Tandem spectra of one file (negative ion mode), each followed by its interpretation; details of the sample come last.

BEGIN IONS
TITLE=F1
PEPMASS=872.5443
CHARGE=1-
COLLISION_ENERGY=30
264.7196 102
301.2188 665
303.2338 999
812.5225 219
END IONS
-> C49H79NO10P-; most likely C48H78NO8P as [M+HCOO]-. No structure assigned. Class: Glycerophospholipids. Estimated probability 0.98. Retention time: 7.7 min.
Assigned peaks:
303.2338 = C20H31O2-
812.5225 = C47H75NO8P- (loss of C2H4O2)

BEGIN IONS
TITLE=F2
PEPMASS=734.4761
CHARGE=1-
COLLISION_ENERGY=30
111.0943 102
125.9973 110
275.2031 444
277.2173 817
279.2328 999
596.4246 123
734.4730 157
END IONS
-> C41H69NO8P-; most likely C41H70NO8P as [M-H]-. No structure assigned. Class: Glycerophospholipids. Estimated probability 0.98. Retention time: 7.8 min.
Assigned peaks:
277.2173 = C18H29O2-
279.2328 = C18H31O2-
596.4246 = C37H59NO3P-
734.4730 = precursor

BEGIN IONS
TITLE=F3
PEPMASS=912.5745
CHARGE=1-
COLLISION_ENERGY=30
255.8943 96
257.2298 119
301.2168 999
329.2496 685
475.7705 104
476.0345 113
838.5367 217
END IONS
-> [M+CH3COO]- of PC 20:5_22:5, C50H80NO8P (rule-based lipid annotation). Retention time: 7.8 min.
Assigned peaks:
301.2168 = C20H29O2-
329.2496 = C22H33O2-
838.5367 = C49H77NO8P- (loss of C3H6O2)

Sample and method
Mass spectrometer: Thermo Orbitrap ID-X Tribrid
Method: negative mode lipidomics, C18
Run type: pooled QC
This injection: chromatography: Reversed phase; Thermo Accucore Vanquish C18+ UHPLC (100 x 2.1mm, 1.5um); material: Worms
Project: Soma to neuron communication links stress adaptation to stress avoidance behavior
